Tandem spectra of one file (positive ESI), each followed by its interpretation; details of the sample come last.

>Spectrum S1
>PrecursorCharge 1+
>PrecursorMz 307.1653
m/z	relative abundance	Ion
164.071	1000	C9H10NO2+
138.091	554	C8H12NO+
180.100	469
182.082	398	C9H12NO3+
136.076	255	C8H10NO+
307.166	226	C16H23N2O4+ precursor
289.153	198
152.070	182	C8H10NO2+
291.170	116
126.090	108
165.076	81
139.096	73
166.090	63
181.104	58
267.808	50
268.053	50
206.068	48
124.076	47	C7H10NO+
83.084	45
84.088	45
122.062	45
278.042	42
170.080	41
141.030	35
125.078	33
194.054	33
305.133	32
164.104	30
The ion is C16H23N2O4+. RT 2.8 min.

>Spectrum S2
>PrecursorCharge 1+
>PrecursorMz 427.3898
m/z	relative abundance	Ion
409.379	1000	C25H49N2O2+ loss of H2O
145.134	572	C7H17N2O+
410.385	202
427.389	169	C25H51N2O3+ precursor
128.109	126
86.096	107	C5H12N+
350.341	92	C23H44NO+ loss of C2H7NO2
367.369	72	C23H47N2O+ loss of C2H4O2
146.137	54
411.385	35
409.309	32
123.115	18
409.204	18
140.005	16
205.122	16
206.049	15
351.349	15
326.082	14
368.378	14
312.265	13
409.251	13
84.886	11
145.036	11
241.230	11
369.373	11
410.311	11
425.223	10
Ion C25H51N2O3+, likely [M+H]+ of C25H50N2O3; structure open. RT 5.8 min.
Candidates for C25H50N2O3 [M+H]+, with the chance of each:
- 13% CCCCCCC(O)CCCCCCCCCCC(=O)NCCCCCNC(C)=O (in silico)
- 87% other

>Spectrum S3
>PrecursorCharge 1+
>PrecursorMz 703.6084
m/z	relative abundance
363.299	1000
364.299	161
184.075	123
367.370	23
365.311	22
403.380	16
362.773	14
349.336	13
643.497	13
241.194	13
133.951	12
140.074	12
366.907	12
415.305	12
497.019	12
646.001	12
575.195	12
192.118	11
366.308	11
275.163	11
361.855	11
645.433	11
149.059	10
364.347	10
Ion C40H80N4NaO4+, likely [2M+Na]+ of C20H40N2O2; structure open. Likely class: Carboximidic acids and derivatives. Another ion of the same compound would help confirm this. RT 6.0 min.

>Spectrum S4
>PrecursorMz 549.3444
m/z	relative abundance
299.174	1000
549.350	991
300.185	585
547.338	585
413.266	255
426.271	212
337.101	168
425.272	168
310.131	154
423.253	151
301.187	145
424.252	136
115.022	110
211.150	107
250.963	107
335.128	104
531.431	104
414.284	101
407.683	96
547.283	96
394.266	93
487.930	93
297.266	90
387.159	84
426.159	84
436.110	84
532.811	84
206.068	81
Unknown. RT 4.0 min.

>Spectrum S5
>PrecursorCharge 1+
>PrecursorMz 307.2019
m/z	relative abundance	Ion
182.117	1000	C10H16NO2+
307.201	499	C17H27N2O3+ precursor
122.096	318	C8H12N+
247.179	190
164.108	97	C10H14NO+
183.122	72
126.092	58	C7H12NO+
180.101	36
289.195	31
248.176	24
305.158	24
165.091	21
182.070	19
290.190	17
245.091	13
83.085	12
119.082	11
261.196	11
Ion formula probably C17H27N2O3+. RT 3.7 min.

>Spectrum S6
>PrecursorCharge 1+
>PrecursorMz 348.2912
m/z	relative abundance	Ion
121.065	1000	C8H9O+
348.291	755	C22H38NO2+ precursor
138.091	443	C8H12NO+
122.070	101
151.101	95
139.094	91
228.233	89	C14H30NO+
109.099	68
135.124	68
346.242	64
95.078	60
226.956	52
255.263	52
209.190	50	C14H25O+
80.947	48
93.067	48
270.974	48
181.080	46
213.160	46
329.231	46
89.063	42
163.146	42
217.201	42
133.087	40
293.149	40
121.993	38
227.978	38
86.096	36
The ion is C22H38NO2+. Likely class: Phenols. RT 6.6 min.

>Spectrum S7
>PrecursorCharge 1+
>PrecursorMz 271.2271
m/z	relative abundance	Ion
271.228	1000	C16H31O3+ precursor
113.096	484	C7H13O+
85.103	259
97.100	238
235.207	205	C16H27O+ loss of 2 H2O
225.220	141
253.215	135	C16H29O2+ loss of H2O
111.117	133	C8H15+
95.086	130	C7H11+
137.095	120
83.087	100
165.129	99
217.195	96	C16H25+ loss of 3 H2O
137.133	85	C10H17+
207.193	84
161.131	76
123.117	75	C9H15+
121.101	61	C9H13+
107.078	57
119.088	57
125.135	52
147.116	52	C11H15+
253.153	52
85.067	49
151.145	49
193.196	48	C14H25+ loss of C2H6O3
152.120	46
86.096	45
The ion is C16H31O3+. RT 5.8 min.

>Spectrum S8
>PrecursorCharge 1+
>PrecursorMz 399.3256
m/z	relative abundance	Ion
381.316	1000	C27H41O+ loss of H2O
399.327	740	C27H43O2+ precursor
363.305	172	C27H39+ loss of 2 H2O
382.325	127	C27H42O+•
145.098	123
254.201	116
383.329	111
185.131	98
215.182	96
171.119	91
227.181	90	C17H23+
199.148	88	C15H19+
337.103	79
173.132	76
117.072	73
311.960	69
256.214	62
147.117	60	C11H15+
189.165	59	C14H21+
213.171	57
200.141	51
255.221	49
95.085	45	C7H11+
201.165	45	C15H21+
243.207	45
361.747	45
121.099	44
207.093	44
The ion is C27H43O2+. Likely class: Steroids and steroid derivatives. RT 4.7 min.
Candidates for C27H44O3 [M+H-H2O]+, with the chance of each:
- 19% epoxy-7alpha-hydroxycholesterol, CC(CCC1OC1(C)C)C1CCC2C3C(O)C=C4CC(O)CCC4(C)C3CCC12C
- 19% Calcitriol, C=C1C(=CC=C2CCCC3(C)C2CCC3C(C)CCCC(C)(C)O)CC(O)CC1O
- 6% Tacalcitol, C=C1C(=CC=C2CCCC3(C)C2CCC3C(C)CCC(O)C(C)C)CC(O)CC1O
- 56% other

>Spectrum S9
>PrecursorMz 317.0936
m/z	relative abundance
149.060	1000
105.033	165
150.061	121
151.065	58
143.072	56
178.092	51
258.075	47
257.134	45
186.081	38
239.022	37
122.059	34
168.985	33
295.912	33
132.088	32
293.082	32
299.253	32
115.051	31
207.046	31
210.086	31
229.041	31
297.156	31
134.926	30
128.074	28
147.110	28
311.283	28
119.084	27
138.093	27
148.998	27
No annotation. RT 3.5 min.

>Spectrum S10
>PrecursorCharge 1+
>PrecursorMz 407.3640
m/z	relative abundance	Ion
407.364	1000	C25H47N2O2+ precursor
145.134	474	C7H17N2O+
128.107	236	C7H14NO+
86.096	141	C5H12N+
405.347	37
348.325	27	C23H42NO+ loss of C2H5NO
146.135	25
84.082	24	C5H10N+
365.356	24
321.236	17
343.222	16
392.278	16
326.175	15
103.116	14
371.268	13
150.130	12
239.218	12
143.045	11
145.059	11
145.103	11
293.295	11
279.174	11
389.365	11
258.241	11
310.252	11
369.398	11
123.076	10
392.308	10
Ion C25H47N2O2+, likely [M+H]+ of C25H46N2O2; structure open. Likely class: Carboximidic acids and derivatives. RT 6.5 min.

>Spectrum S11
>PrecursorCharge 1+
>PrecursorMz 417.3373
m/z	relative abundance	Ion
399.327	1000	C27H43O2+ loss of H2O
381.317	617	C27H41O+ loss of 2 H2O
382.317	250
127.111	230	C8H15O+
417.332	167	C27H45O3+ precursor
363.301	164
401.332	139
400.330	121
213.165	119	C16H21+
269.231	99
273.220	93
161.130	88
241.192	88
415.282	88
299.248	85
175.150	82
147.119	80
373.226	79
161.122	77
173.131	76
371.322	74
235.135	68
159.119	66
271.196	66
201.160	65
166.092	63
339.267	63	C24H35O+ loss of C3H10O2
285.220	60
The ion is C27H45O3+. Likely class: Steroids and steroid derivatives. RT 5.0 min.
Candidates, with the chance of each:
- 21% epoxy-7alpha-hydroxycholesterol, CC(CCC1OC1(C)C)C1CCC2C3C(O)C=C4CC(O)CCC4(C)C3CCC12C as [M+H]+
- 15% Calcitriol, C=C1C(=CC=C2CCCC3(C)C2CCC3C(C)CCCC(C)(C)O)CC(O)CC1O as [M+H]+
- 8% Secalciferol, C=C1CCC(O)CC1=CC=C1CCCC2(C)C1CCC2C(C)CCC(O)C(C)(C)O as [M+H]+
- 3% 5beta-Bufol, CC(CCCC(C)(O)CO)C1CCC2C3C(O)CC4CC(O)CCC4(C)C3CC(O)C12C as [M+H-2H2O]+
- 53% other

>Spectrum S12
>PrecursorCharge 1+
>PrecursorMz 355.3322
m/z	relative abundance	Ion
355.334	1000	C21H43N2O2+ precursor
145.133	566	C7H17N2O+
353.353	230
128.107	184	C7H14NO+
86.097	147	C5H12N+
336.326	113
296.298	66
313.322	54	C19H41N2O+ loss of C2H2O
337.329	42
95.085	29	C7H11+
146.130	19
85.101	19
97.103	18
109.101	18
314.319	16
159.116	15
135.118	13
129.107	13
337.229	10
167.159	10
306.320	10
228.233	9
307.982	9
165.160	9
338.169	9
83.085	8
123.127	8
252.278	8
Ion C21H43N2O2+, likely [M+H]+ of C21H42N2O2; structure open. RT 6.2 min.
Candidates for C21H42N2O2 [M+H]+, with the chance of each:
- 20% CCCCCCCCCCCCCC(=O)NCCCCCNC(C)=O (in silico)
- 80% other

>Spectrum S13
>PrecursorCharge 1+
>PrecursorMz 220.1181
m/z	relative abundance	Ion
220.118	1000	C9H18NO5+ precursor
90.055	373	C3H8NO2+
202.108	238	C9H16NO4+ loss of H2O
122.057	233
184.099	120
124.077	86	C7H10NO+ loss of C2H8O4
116.033	79
85.065	72	C5H9O+
203.111	58
103.075	44	C5H11O2+
142.086	40	C7H12NO2+ loss of C2H6O3
100.041	38
95.050	28	C6H7O+
98.024	27	C4H4NO2+
124.059	24
91.059	24
113.060	23	C6H9O2+
104.080	22
156.103	22	C8H14NO2+ loss of CH2O2 + H2O
141.075	18
160.100	18
131.072	17
167.035	17
205.016	17
203.058	15
123.064	14
174.113	13	C8H16NO3+ loss of CH2O2
183.088	13
Formula C9H17NO5, ion [M+H]+. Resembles pantothenic acid (CC(C)(CO)C(O)C(=O)NCCC(=O)O) but not peak for peak; possibly an isomer. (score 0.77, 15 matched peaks). RT 0.5 min.

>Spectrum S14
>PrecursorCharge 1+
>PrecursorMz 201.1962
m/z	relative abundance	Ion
201.196	1000	C11H25N2O+ precursor
184.170	541	C11H22NO+ loss of NH3
126.091	108
108.081	70	C7H10N+ loss of C4H15NO
185.175	67
168.105	53
83.085	46	C6H11+
125.082	42
195.111	36
180.101	33
193.098	30
113.094	30
179.089	27
86.096	26	C5H12N+
178.081	25
187.082	23
177.094	22
156.986	19
192.089	17
79.055	17
193.962	17
176.980	16
145.069	15
150.090	15
114.976	15
98.098	14
148.113	14
163.102	14
Ion C11H25N2O+, likely [M+H]+ of C11H24N2O; structure open. RT 2.6 min.
Candidates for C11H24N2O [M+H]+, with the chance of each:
- 6% N-(3-aminopropyl)octanamide, CCCCCCCC(=O)NCCCN
- 4% N-(2-aminoethyl)nonanamide, CCCCCCCCC(=O)NCCN
- 90% other

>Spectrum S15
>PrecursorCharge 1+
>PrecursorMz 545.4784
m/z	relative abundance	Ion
255.233	1000	C16H31O2+
256.234	174
237.222	141	C16H29O+
219.214	110
185.155	36
123.118	33
135.118	31
163.149	28
220.215	28
149.135	26
337.097	26
543.573	26
177.166	25
257.234	25
153.127	24
97.102	24
181.157	21
449.330	21
97.088	20
129.095	20
153.149	20
410.718	20
149.121	19
95.087	18
115.078	17
121.091	17
505.222	17
139.109	16
The ion is C32H65O6+. RT 5.7 min.

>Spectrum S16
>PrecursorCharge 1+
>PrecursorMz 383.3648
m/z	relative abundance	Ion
383.365	1000	C23H47N2O2+ precursor
145.134	647	C7H17N2O+
128.108	243	C7H14NO+
86.096	141	C5H12N+
341.354	63	C21H45N2O+ loss of C2H2O
146.138	61
324.326	58	C21H42NO+ loss of C2H5NO
129.111	14
103.125	11
342.354	10
325.330	10
87.100	8
317.206	7
Ion C23H47N2O2+, likely [M+H]+ of C23H46N2O2; structure open. RT 6.8 min.
Candidates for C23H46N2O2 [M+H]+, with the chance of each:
- 19% CCCCCCCCCCCCCCCC(=O)NCCCCCNC(C)=O (in silico)
- 81% other

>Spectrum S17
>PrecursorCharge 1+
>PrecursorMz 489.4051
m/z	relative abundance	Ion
489.406	1000	C30H53N2O3+ precursor
131.118	345	C6H15N2O+
471.394	299	C30H51N2O2+ loss of H2O
114.091	209	C6H12NO+
472.401	105	C30H52N2O2+•
323.276	49
132.122	45
429.397	40	C29H51NO+•
123.115	37
135.119	35
121.102	34	C9H13+
341.283	32	C24H37O+
191.143	29	C13H19O+
412.358	27	C28H46NO+ loss of C2H7NO2
407.053	27
119.091	22
185.081	22
385.310	22	C26H41O2+
361.191	22
173.133	21	C13H17+
405.225	21
149.130	20	C6H17N2O2+
342.286	20
431.373	20
131.016	19
180.104	18
199.146	18
268.935	18
Ion C30H53N2O3+, likely [M+H]+ of C30H52N2O3; structure open. RT 5.4 min.
Candidates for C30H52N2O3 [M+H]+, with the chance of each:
- 13% CC(=O)NCCCCNC(=O)CCC(C)C1CCC2C3CCC4CC(O)CCC4(C)C3CCC12C (in silico)
- 8% CC(=O)OC1CCC2(C)C(CCC3C2CCC2(C)C(C(C)CCC(=O)NCCCCN)CCC32)C1
- 79% other

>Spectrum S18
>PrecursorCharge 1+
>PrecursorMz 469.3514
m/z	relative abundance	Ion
415.319	1000	C27H43O3+ loss of 3 H2O
397.309	542	C27H41O2+ loss of H8O4
433.330	467	C27H45O4+ loss of 2 H2O
281.229	346
253.198	305
416.327	262	C27H44O3+•
121.100	236
133.101	208	C10H13+
307.245	196
295.247	190
343.256	190
380.299	164
345.192	156
145.102	153	C11H13+
325.113	133
213.163	130	C16H21+
185.133	124	C14H17+
218.169	124
254.201	124
398.306	124
199.148	121	C15H19+
217.130	112
434.331	112
450.170	109
180.107	104
255.214	104
171.053	101
371.266	98
The ion is C27H49O6+. RT 4.2 min.
Candidates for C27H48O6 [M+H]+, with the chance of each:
- 12% Scymnol, CC(CCC(O)C(CO)CO)C1CCC2C3C(O)CC4CC(O)CCC4(C)C3CC(O)C12C
- 7% CC(CO)CCCC(C)C1C(O)C(O)C2C3CC(O)C4(O)CC(O)CCC4(C)C3CCC12C
- 4% CC(CO)CCCC(C)C1C(O)C(O)C2C3C(O)C(O)C4CC(O)CCC4(C)C3CCC12C
- 4% 5alpha-cholestane-3beta,4beta,6beta,8,15beta,24-hexaol, CC(C)C(O)CCC(C)C1CC(O)C2C1(C)CCC1C3(C)CCC(O)C(O)C3C(O)CC12O
- 73% other

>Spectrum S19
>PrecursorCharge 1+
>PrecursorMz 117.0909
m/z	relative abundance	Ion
117.090	1000	C6H13O2+ precursor
89.060	215	C4H9O2+ loss of C2H4
75.043	137	C3H7O2+ loss of C3H6
87.045	68	C4H7O2+ loss of C2H6
83.051	33
109.913	28
112.993	27
88.046	20
97.065	20
81.071	17	C6H9+ loss of 2 H2O
Ion C6H13O2+, likely [M+H]+ of C6H12O2; structure open. Likely class: Fatty Acyls. RT 3.2 min.
Candidates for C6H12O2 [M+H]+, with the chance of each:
- 37% hexanoate, CCCCCC(=O)O
- 7% 4-Methylvaleric acid, CC(C)CCC(=O)O
- 4% 2-Methylvaleric Acid, CCCC(C)C(=O)O
- 3% 2,2-dimethylbutyric acid, CCC(C)(C)C(=O)O
- 3% 2-ethylbutyric acid, CCC(CC)C(=O)O
- 46% other

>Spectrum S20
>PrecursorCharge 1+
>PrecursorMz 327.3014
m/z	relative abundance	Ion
327.302	1000	C19H39N2O2+ precursor
145.134	592	C7H17N2O+
128.108	189	C7H14NO+
86.097	104	C5H12N+
268.262	41
146.136	38
285.289	36	C17H37N2O+ loss of C2H2O
325.323	28
129.110	19
309.294	14
286.296	11
87.101	9
85.100	9
308.294	8
269.268	8
Ion C19H39N2O2+, likely [M+H]+ of C19H38N2O2; structure open. Likely class: Carboximidic acids and derivatives. RT 5.5 min.
Candidates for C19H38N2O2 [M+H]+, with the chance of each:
- 21% CCCCCCCCCCCC(=O)NCCCCCNC(C)=O (in silico)
- 79% other

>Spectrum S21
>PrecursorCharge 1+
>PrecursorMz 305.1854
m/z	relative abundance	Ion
305.185	1000	C17H25N2O3+ precursor
180.102	960	C10H14NO2+
166.087	273	C9H12NO2+
245.166	229	C15H21N2O+ loss of C2H4O2
138.091	220	C8H12NO+
181.104	213
167.091	77
168.104	74
124.076	69	C7H10NO+
95.087	60
162.092	60	C10H12NO+
246.164	52
232.134	46	C14H18NO2+ loss of C3H7NO
120.080	41	C8H10N+
83.086	35
287.178	35
303.164	31
121.085	30
122.097	30
148.078	30
186.039	24
169.106	24
287.149	22
202.139	21
228.134	21
96.045	21
209.105	21
219.010	20
The ion is C17H25N2O3+. RT 3.1 min.

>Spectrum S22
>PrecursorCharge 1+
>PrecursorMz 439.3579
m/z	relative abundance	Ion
439.358	1000	C30H47O2+ precursor
421.349	307	C30H45O+ loss of H2O
245.191	301	C17H25O+
219.177	166
273.222	160	C19H29O+
95.085	126	C7H11+
409.348	118	C29H45O+ loss of CH2O
139.110	107
123.117	99	C9H15+
135.116	97
119.086	96	C9H11+
121.102	85	C9H13+
246.196	84
299.237	80	C21H31O+
189.165	78	C14H21+
422.354	78
227.176	74
173.130	72
149.132	67	C11H17+
161.132	66	C12H17+
111.081	64	C7H11O+
381.317	62	C27H41O+ loss of C3H6O
109.102	58	C8H13+
177.165	55	C13H21+
205.157	55
269.225	54	C20H29+
193.162	52
201.159	52
The ion is C30H47O2+. RT 6.6 min.

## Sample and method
Organism: Homo sapiens
MS platform: impact
Run details: extract: ethanol-water (9:1); time: day 2; clinical group: healthy; method: C18 reverse phase, ESI positive, Maxis Impact HD; material: feces
Title: Malawi Legume Study
Keywords: Stool, metabolomics
